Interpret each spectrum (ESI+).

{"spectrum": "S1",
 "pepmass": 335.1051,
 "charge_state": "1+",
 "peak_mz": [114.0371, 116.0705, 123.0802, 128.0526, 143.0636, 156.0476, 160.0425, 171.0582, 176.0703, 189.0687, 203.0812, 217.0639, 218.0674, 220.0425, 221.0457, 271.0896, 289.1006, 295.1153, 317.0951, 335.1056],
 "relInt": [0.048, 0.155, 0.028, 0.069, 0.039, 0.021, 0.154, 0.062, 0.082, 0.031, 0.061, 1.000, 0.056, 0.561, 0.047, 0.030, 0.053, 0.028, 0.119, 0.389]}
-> Neutral formula C16H18N2O4S ([M+H]+); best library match Penicillin G, SMILES CC1(C)SC2C(NC(=O)Cc3ccccc3)C(=O)N2C1C(=O)O. Eluted at 148 s.

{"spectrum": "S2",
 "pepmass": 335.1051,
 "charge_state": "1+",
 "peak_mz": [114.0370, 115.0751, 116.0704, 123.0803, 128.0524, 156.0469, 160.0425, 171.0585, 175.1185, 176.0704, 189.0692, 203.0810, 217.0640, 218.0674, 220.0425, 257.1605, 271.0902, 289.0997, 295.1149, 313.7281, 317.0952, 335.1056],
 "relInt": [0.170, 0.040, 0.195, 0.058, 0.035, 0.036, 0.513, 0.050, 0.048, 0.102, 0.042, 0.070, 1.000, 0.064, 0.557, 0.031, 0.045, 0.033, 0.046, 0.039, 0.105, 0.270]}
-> Tentative: Penicillin G (C16H18N2O4S, [M+H]+), CC1(C)SC2C(NC(=O)Cc3ccccc3)C(=O)N2C1C(=O)O, or a close isomer. Eluted at 155 s.

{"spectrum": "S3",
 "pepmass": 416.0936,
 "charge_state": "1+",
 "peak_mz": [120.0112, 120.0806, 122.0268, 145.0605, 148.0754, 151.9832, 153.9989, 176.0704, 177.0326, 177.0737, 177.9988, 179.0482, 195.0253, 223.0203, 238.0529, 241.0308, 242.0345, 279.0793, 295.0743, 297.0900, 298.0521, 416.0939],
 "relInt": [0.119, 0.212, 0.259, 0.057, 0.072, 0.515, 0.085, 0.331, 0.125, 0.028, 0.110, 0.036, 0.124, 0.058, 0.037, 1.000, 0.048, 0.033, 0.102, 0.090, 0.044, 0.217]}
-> C16H22N3O6S2+; most likely C16H21N3O6S2 as [M+H]+. No structure assigned. Eluted at 159 s.
Candidates for C16H21N3O6S2 [M+H]+, with the chance of each: NC(CSSCC(NC(=O)CNC(=O)Cc1ccccc1)C(=O)O)C(=O)O (in silico), p=0.22 | none of these, p=0.78

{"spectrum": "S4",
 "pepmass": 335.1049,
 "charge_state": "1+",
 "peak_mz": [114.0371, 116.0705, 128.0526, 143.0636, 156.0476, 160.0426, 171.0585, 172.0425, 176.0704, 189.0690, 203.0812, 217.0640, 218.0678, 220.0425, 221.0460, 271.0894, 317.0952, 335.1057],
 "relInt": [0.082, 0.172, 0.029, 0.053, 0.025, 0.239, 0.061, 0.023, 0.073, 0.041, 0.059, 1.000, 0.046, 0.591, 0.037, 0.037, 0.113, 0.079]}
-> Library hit: Penicillin G; C16H18N2O4S; [M+H]+; CC1(C)SC2C(NC(=O)Cc3ccccc3)C(=O)N2C1C(=O)O. Eluted at 160 s.

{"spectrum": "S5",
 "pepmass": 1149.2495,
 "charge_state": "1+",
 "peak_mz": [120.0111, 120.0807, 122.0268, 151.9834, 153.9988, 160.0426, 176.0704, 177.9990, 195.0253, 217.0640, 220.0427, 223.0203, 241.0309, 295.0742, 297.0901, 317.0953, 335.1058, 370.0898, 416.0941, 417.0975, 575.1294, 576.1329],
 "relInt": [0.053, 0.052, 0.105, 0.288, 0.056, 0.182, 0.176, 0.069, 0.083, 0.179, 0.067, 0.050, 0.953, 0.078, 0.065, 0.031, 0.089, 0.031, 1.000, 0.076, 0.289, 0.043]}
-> No annotation. Eluted at 161 s.

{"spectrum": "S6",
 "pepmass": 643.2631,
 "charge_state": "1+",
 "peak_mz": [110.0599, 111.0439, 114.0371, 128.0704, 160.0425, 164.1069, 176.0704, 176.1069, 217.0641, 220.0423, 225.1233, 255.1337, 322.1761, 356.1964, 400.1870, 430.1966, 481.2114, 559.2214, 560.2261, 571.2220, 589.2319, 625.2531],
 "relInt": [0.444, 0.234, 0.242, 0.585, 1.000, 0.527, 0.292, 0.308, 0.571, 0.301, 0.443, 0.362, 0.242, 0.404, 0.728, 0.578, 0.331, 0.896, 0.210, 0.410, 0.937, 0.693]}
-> C34H41F2N2O6S+ fits the precursor and fragments; [M+H]+ of C34H40F2N2O6S. Structure not assigned. Eluted at 164 s.

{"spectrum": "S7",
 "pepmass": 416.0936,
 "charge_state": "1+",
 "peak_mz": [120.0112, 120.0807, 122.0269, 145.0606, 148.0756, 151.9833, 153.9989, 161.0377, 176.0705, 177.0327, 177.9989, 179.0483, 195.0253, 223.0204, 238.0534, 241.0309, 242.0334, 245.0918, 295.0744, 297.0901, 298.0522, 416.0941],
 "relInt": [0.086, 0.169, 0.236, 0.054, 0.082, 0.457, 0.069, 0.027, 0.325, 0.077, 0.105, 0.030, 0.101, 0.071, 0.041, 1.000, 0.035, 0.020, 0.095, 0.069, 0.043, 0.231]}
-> C16H22N3O6S2+; most likely C16H21N3O6S2 as [M+H]+. No structure assigned. Eluted at 165 s.
Candidates for C16H21N3O6S2 [M+H]+, with the chance of each: NC(CSSCC(NC(=O)CNC(=O)Cc1ccccc1)C(=O)O)C(=O)O (in silico), p=0.22 | none of these, p=0.78

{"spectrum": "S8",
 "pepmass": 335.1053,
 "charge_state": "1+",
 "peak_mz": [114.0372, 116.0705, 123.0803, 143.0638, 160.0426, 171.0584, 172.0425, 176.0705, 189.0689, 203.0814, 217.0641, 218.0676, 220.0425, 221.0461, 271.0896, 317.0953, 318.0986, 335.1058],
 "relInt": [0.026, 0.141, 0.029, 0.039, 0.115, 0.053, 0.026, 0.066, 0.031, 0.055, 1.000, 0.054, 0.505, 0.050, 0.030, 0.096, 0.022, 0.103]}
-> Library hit: Penicillin G; C16H18N2O4S; [M+H]+; CC1(C)SC2C(NC(=O)Cc3ccccc3)C(=O)N2C1C(=O)O. Eluted at 167 s.

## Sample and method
Source: Mus musculus
Mass spectrometer: Q Exactive
Method: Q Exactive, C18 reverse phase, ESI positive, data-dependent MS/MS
Extract: methanol-water (1:1), C18 fractions
Material: primary neuronal culture
Data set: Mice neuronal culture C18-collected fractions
